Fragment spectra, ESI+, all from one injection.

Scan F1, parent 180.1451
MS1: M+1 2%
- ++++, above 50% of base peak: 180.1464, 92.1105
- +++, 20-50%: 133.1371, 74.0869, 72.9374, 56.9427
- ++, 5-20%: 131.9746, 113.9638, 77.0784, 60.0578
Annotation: No annotation. Elutes at 487 s. Energy setting: 53.

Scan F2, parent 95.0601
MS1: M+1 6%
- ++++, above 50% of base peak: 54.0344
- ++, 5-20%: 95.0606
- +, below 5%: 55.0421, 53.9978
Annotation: Ion formula C5H7N2+; adduct and structure open. Confidence 1.00. Elutes at 490 s. Energy setting: 53.
Peak formulas, by exact mass: 95.0606 = C5H7N2+ (precursor) | 54.0344 = C3H4N+ (C2H3N lost)

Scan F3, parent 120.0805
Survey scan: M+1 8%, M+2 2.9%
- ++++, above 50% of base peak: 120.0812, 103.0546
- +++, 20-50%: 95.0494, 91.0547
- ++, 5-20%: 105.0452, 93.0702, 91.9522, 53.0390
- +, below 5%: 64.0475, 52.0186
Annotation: Ion formula C8H10N+; adduct and structure open. Confidence 1.00. Elutes at 490 s. Energy setting: 53.
Peak formulas, by exact mass: 120.0812 = C8H10N+ (precursor) | 103.0546 = C8H7+ (NH3 lost) | 93.0702 = C7H9+ (HCN lost) | 91.0547 = C7H7+ (CH3N lost) | 53.0390 = C4H5+ (C4H5N lost) | 52.0186 = C3H2N+ (C5H8 lost)

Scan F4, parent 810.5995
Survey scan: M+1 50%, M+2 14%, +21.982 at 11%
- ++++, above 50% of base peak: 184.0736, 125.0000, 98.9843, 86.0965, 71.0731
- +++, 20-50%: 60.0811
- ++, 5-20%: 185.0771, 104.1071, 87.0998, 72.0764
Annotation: Level 3: PC 38:4 | C46H84NO8P | [M+H]+. Only the total of carbons and double bonds is known. Elutes at 494 s. Energy setting: 53.
Peak formulas, by exact mass: 184.0736 = C5H15NO4P+ | 125.0000 = C2H6O4P+ | 104.1071 = C5H14NO+ | 98.9843 = H4O4P+ | 86.0965 = C5H12N+ | 60.0811 = C3H10N+

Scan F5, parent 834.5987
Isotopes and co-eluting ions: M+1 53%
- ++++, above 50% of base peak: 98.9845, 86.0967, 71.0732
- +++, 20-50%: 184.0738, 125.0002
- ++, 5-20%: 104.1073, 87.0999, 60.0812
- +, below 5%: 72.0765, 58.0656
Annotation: [M+H]+ of PC 40:6, C48H84NO8P. Confidence 0.95. Elutes at 497 s. Energy setting: 53.
Peak formulas, by exact mass: 184.0738 = C5H15NO4P+ | 125.0002 = C2H6O4P+ | 104.1073 = C5H14NO+ | 98.9845 = H4O4P+ | 86.0967 = C5H12N+ | 60.0812 = C3H10N+ | 58.0656 = C3H8N+

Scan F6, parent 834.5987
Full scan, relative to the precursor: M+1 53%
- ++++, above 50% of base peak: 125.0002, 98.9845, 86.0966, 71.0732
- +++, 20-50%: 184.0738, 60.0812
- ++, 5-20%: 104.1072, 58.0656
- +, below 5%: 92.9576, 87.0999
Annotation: [M+H]+ of PC 40:6, C48H84NO8P. Confidence 0.95. Elutes at 497 s. Energy setting: 53.
Peak formulas, by exact mass: 184.0738 = C5H15NO4P+ | 125.0002 = C2H6O4P+ | 104.1072 = C5H14NO+ | 98.9845 = H4O4P+ | 86.0966 = C5H12N+ | 60.0812 = C3H10N+ | 58.0656 = C3H8N+

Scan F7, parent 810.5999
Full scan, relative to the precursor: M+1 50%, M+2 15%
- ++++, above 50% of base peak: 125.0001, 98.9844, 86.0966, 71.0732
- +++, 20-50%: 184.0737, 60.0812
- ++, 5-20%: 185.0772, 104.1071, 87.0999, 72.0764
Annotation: [M+H]+ of PC 38:4, C46H84NO8P. Confidence 0.97. Elutes at 497 s. Energy setting: 53.
Peak formulas, by exact mass: 184.0737 = C5H15NO4P+ | 125.0001 = C2H6O4P+ | 104.1071 = C5H14NO+ | 98.9844 = H4O4P+ | 86.0966 = C5H12N+ | 60.0812 = C3H10N+

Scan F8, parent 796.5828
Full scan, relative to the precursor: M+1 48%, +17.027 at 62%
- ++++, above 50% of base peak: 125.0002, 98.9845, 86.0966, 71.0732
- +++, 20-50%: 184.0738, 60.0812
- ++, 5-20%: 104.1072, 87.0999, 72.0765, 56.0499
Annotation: Tentative composition C45H83NO8P+. Elutes at 498 s. Energy setting: 53.
Peak formulas, by exact mass: 184.0738 = C5H15NO4P+ | 125.0002 = C2H6O4P+ | 104.1072 = C5H14NO+ | 98.9845 = H4O4P+ | 86.0966 = C5H12N+ | 60.0812 = C3H10N+ | 56.0499 = C3H6N+

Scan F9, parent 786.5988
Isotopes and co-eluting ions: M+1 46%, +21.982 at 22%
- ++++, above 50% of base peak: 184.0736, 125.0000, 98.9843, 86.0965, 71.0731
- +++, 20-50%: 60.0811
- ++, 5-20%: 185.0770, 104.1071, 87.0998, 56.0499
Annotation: PC 36:2, C44H84NO8P, [M+H]+; phosphatidylcholine by its class-specific fragments. Elutes at 501 s. Energy setting: 53.
Peak formulas, by exact mass: 184.0736 = C5H15NO4P+ | 125.0000 = C2H6O4P+ | 104.1071 = C5H14NO+ | 98.9843 = H4O4P+ | 86.0965 = C5H12N+ | 60.0811 = C3H10N+ | 56.0499 = C3H6N+

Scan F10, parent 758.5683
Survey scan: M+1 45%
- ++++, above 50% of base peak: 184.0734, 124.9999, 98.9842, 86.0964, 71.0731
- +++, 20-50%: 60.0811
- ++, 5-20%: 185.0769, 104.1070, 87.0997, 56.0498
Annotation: Lipid: PC 34:2 (C42H80NO8P, [M+H]+). Elutes at 501 s. Energy setting: 53.
Peak formulas, by exact mass: 184.0734 = C5H15NO4P+ | 124.9999 = C2H6O4P+ | 104.1070 = C5H14NO+ | 98.9842 = H4O4P+ | 86.0964 = C5H12N+ | 60.0811 = C3H10N+ | 56.0498 = C3H6N+

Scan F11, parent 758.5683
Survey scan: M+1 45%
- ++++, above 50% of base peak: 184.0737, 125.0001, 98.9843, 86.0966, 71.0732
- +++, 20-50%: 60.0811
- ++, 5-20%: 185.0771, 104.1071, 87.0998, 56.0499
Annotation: Fragments are those of a phosphatidylcholine. Mass fits PC 34:2, C42H80NO8P, as [M+H]+. Elutes at 501 s. Energy setting: 53.
Peak formulas, by exact mass: 184.0737 = C5H15NO4P+ | 125.0001 = C2H6O4P+ | 104.1071 = C5H14NO+ | 98.9843 = H4O4P+ | 86.0966 = C5H12N+ | 60.0811 = C3H10N+ | 56.0499 = C3H6N+

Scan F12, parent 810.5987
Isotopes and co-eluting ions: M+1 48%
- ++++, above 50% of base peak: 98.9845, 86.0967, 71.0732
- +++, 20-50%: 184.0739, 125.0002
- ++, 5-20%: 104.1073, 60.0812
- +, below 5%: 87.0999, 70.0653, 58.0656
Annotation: [M+H]+ of PC 38:4, C46H84NO8P. Confidence 0.97. Elutes at 504 s. Energy setting: 53.
Peak formulas, by exact mass: 184.0739 = C5H15NO4P+ | 125.0002 = C2H6O4P+ | 104.1073 = C5H14NO+ | 98.9845 = H4O4P+ | 86.0967 = C5H12N+ | 60.0812 = C3H10N+ | 58.0656 = C3H8N+

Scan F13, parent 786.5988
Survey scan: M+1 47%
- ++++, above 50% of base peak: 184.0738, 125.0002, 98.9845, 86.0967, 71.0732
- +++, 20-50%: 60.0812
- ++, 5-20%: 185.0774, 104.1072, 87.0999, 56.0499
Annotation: Level 3: PC 36:2 | C44H84NO8P | [M+H]+. Sum composition; the individual chains are not resolved. Elutes at 504 s. Energy setting: 53.
Peak formulas, by exact mass: 184.0738 = C5H15NO4P+ | 125.0002 = C2H6O4P+ | 104.1072 = C5H14NO+ | 98.9845 = H4O4P+ | 86.0967 = C5H12N+ | 60.0812 = C3H10N+ | 56.0499 = C3H6N+

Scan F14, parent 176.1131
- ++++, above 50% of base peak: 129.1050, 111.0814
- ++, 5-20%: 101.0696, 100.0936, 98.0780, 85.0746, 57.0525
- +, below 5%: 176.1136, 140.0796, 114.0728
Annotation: Unassigned. Elutes at 504 s. Energy setting: 53.

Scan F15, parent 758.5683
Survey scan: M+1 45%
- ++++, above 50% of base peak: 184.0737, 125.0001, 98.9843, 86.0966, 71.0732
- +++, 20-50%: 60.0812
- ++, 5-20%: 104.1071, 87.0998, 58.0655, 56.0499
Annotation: PC 34:2, C42H80NO8P, [M+H]+; phosphatidylcholine by its class-specific fragments. Elutes at 507 s. Energy setting: 53.
Peak formulas, by exact mass: 184.0737 = C5H15NO4P+ | 125.0001 = C2H6O4P+ | 104.1071 = C5H14NO+ | 98.9843 = H4O4P+ | 86.0966 = C5H12N+ | 60.0812 = C3H10N+ | 58.0655 = C3H8N+ | 56.0499 = C3H6N+

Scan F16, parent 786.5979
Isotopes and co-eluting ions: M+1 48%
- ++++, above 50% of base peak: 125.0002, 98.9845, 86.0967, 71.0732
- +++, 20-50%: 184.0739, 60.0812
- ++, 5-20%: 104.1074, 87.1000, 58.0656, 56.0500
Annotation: Ion formula C44H85NO8P+; adduct and structure open. Class: Glycerophospholipids. Confidence 1.00. Elutes at 510 s. Energy setting: 53.
Peak formulas, by exact mass: 184.0739 = C5H15NO4P+ | 125.0002 = C2H6O4P+ | 104.1074 = C5H14NO+ | 98.9845 = H4O4P+ | 86.0967 = C5H12N+ | 60.0812 = C3H10N+ | 58.0656 = C3H8N+ | 56.0500 = C3H6N+

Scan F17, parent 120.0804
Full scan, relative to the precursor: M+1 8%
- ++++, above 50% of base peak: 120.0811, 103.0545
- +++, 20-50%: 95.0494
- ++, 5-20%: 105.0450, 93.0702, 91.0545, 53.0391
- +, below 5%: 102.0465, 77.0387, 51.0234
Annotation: Ion formula C8H10N+; adduct and structure open. Confidence 1.00. Elutes at 513 s. Energy setting: 53.
Peak formulas, by exact mass: 120.0811 = C8H10N+ (precursor) | 103.0545 = C8H7+ (NH3 lost) | 93.0702 = C7H9+ (HCN lost) | 91.0545 = C7H7+ (CH3N lost) | 77.0387 = C6H5+ (C2H5N lost) | 53.0391 = C4H5+ (C4H5N lost)

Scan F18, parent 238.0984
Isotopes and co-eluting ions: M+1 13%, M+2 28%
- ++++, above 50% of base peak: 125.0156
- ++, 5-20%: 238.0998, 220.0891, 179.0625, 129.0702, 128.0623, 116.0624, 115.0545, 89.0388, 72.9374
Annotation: Ion formula C13H17ClNO+; adduct and structure open. Class: Benzene and substituted derivatives. Confidence 1.00. Elutes at 514 s. Energy setting: 53.
Peak formulas, by exact mass: 238.0998 = C13H17ClNO+ (precursor) | 220.0891 = C13H15ClN+ (H2O lost) | 179.0625 = C11H12Cl+ (C2H5NO lost) | 129.0702 = C10H9+ | 128.0623 = C10H8+• | 125.0156 = C7H6Cl+ | 115.0545 = C9H7+ | 89.0388 = C7H5+

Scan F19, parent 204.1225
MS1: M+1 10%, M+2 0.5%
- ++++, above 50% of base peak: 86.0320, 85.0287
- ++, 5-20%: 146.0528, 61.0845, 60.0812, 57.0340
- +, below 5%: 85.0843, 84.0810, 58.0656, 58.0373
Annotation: Ion formula C9H18NO4+; adduct and structure open. Class: Fatty Acyls. Confidence 1.00. Elutes at 514 s. Energy setting: 53.
Chance of each structure for C9H18NO4 [M+H]+: 0.30 Acetylcarnitine, CC(=O)OC(CC(=O)O)C[N+](C)(C)C | 0.70 none of these
Peak formulas, by exact mass: 85.0287 = C4H5O2+ | 60.0812 = C3H10N+ | 57.0340 = C3H5O+

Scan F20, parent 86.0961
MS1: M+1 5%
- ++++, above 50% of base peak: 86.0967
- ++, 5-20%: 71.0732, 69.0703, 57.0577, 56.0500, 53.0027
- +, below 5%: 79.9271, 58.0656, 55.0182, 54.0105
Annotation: Ion formula C5H12N+; adduct and structure open. Confidence 1.00. Elutes at 514 s. Energy setting: 53.
Peak formulas, by exact mass: 86.0967 = C5H12N+ (precursor) | 69.0703 = C5H9+ (NH3 lost) | 58.0656 = C3H8N+ (C2H4 lost) | 56.0500 = C3H6N+ (C2H6 lost)

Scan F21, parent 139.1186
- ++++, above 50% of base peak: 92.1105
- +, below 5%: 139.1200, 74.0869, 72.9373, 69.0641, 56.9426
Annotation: No confident match or formula. Elutes at 514 s. Energy setting: 53.

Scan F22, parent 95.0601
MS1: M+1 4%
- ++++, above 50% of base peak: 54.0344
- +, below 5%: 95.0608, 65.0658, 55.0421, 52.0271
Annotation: Ion formula C5H7N2+; adduct and structure open. Confidence 0.98. Elutes at 514 s. Energy setting: 53.
Peak formulas, by exact mass: 95.0608 = C5H7N2+ (precursor) | 54.0344 = C3H4N+ (C2H3N lost)

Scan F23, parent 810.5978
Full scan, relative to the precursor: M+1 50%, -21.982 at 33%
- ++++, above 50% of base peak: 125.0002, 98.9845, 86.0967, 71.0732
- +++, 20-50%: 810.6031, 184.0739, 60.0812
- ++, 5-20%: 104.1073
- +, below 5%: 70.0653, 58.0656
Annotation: [M+H]+ of PC 38:4, C46H84NO8P. Confidence 0.97. Elutes at 517 s. Energy setting: 53.
Peak formulas, by exact mass: 810.6031 = C46H85NO8P+ (precursor) | 184.0739 = C5H15NO4P+ | 125.0002 = C2H6O4P+ | 104.1073 = C5H14NO+ | 98.9845 = H4O4P+ | 86.0967 = C5H12N+ | 60.0812 = C3H10N+ | 58.0656 = C3H8N+

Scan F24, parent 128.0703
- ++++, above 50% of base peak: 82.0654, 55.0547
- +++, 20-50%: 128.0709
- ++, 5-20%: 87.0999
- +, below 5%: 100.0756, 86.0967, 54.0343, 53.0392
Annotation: Ion formula C6H10NO2+; adduct and structure open. Confidence 1.00. Elutes at 520 s. Energy setting: 53.
Peak formulas, by exact mass: 128.0709 = C6H10NO2+ (precursor) | 82.0654 = C5H8N+ (CH2O2 lost) | 55.0547 = C4H7+ (C2H3NO2 lost) | 54.0343 = C3H4N+ (C3H6O2 lost)

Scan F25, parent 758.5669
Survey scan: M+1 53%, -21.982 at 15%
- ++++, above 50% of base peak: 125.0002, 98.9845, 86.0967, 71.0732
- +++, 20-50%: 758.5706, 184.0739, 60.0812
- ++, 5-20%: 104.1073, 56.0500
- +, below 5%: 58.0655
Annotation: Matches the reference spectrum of PC 34:2: C42H80NO8P, ion [M+H]+. Belongs to phosphatidylcholine. Elutes at 523 s. Energy setting: 53.
Peak formulas, by exact mass: 758.5706 = C42H81NO8P+ (precursor) | 184.0739 = C5H15NO4P+ | 125.0002 = C2H6O4P+ | 104.1073 = C5H14NO+ | 98.9845 = H4O4P+ | 86.0967 = C5H12N+

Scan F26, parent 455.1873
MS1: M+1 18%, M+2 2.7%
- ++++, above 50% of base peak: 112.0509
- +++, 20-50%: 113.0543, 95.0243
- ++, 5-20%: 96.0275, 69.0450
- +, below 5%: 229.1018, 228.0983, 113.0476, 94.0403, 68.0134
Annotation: Ion formula C18H27N6O8+; adduct and structure open. Class: Pyrimidine nucleosides. Confidence 1.00. Elutes at 524 s. Energy setting: 53.
Chance of each structure for C9H13N3O4 [2M+H]+: 0.30 Deoxycytidine, N=c1ccn(C2CC(O)C(CO)O2)c(O)n1 | 0.24 CC1OC(n2ccc(N)nc2=O)C(O)C1O | 0.04 CC1OC(n2ccc(N)nc2=O)OC1CO | 0.03 Pentopyranine-C, N=c1ccn(C2OCC(O)CC2O)c(O)n1 | 0.39 none of these
Peak formulas, by exact mass: 112.0509 = C4H6N3O+ | 95.0243 = C4H3N2O+ | 94.0403 = C4H4N3+ | 69.0450 = C3H5N2+

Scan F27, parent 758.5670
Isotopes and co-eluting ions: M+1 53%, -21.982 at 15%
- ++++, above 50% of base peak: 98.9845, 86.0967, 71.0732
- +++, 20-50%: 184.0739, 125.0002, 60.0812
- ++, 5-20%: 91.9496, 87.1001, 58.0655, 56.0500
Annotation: Level 3: C42H80NO8P | [M+H]+ | PC 34:2 or isomer. Compound class: phosphatidylcholine. Elutes at 524 s. Energy setting: 53.
Peak formulas, by exact mass: 184.0739 = C5H15NO4P+ | 125.0002 = C2H6O4P+ | 98.9845 = H4O4P+ | 86.0967 = C5H12N+

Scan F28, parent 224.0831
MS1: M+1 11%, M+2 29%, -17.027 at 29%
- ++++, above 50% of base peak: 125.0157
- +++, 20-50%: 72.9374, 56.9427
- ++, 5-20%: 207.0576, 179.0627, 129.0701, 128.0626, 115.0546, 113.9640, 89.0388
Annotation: Ion formula C12H15ClNO+; adduct and structure open. Class: Benzene and substituted derivatives. Confidence 1.00. Elutes at 527 s. Energy setting: 53.
Peak formulas, by exact mass: 207.0576 = C12H12ClO+ (NH3 lost) | 179.0627 = C11H12Cl+ (CH3NO lost) | 129.0701 = C10H9+ (C2H6ClNO lost) | 128.0626 = C10H8+• | 125.0157 = C7H6Cl+ (C5H9NO lost) | 115.0546 = C9H7+ | 89.0388 = C7H5+

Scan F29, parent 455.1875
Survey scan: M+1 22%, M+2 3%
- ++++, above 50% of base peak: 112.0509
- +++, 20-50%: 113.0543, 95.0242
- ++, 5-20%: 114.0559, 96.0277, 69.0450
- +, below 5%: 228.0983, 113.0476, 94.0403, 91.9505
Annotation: Ion formula C18H27N6O8+; adduct and structure open. Class: Pyrimidine nucleosides. Confidence 1.00. Elutes at 527 s. Energy setting: 53.
Chance of each structure for C9H13N3O4 [2M+H]+: 0.30 Deoxycytidine, N=c1ccn(C2CC(O)C(CO)O2)c(O)n1 | 0.24 CC1OC(n2ccc(N)nc2=O)C(O)C1O | 0.04 CC1OC(n2ccc(N)nc2=O)OC1CO | 0.03 Pentopyranine-C, N=c1ccn(C2OCC(O)CC2O)c(O)n1 | 0.39 none of these
Peak formulas, by exact mass: 228.0983 = C9H14N3O4+ | 112.0509 = C4H6N3O+ | 95.0242 = C4H3N2O+ | 94.0403 = C4H4N3+ | 69.0450 = C3H5N2+

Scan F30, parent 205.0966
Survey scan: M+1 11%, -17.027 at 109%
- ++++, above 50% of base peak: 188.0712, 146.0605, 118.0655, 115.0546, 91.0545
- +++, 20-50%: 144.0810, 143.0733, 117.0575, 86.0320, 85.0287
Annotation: [M+H]+ of C11H12N2O2. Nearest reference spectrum Tryptophan, c1ccc2[nH]cc(CC(N)C(=O)O)c2c1; the fit is partial, so an isomer is as likely. Compound class: Indoles and derivatives. Elutes at 531 s. Energy setting: 53.
Peak formulas, by exact mass: 188.0712 = C11H10NO2+ (NH3 lost) | 146.0605 = C9H8NO+ (C2H5NO lost) | 144.0810 = C10H10N+ (CH3NO2 lost) | 143.0733 = C10H9N+• | 118.0655 = C8H8N+ (C3H5NO2 lost) | 117.0575 = C8H7N+• | 115.0546 = C9H7+ (C2H6N2O2 lost) | 91.0545 = C7H7+

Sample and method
Organism: Rattus norvegicus
MS platform: Thermo Q Exactive Orbitrap
Time: 3 weeks treatment
Material: serum
Treatment: vehicle (saline)
Health: chronic social isolation (depression model)
Sample: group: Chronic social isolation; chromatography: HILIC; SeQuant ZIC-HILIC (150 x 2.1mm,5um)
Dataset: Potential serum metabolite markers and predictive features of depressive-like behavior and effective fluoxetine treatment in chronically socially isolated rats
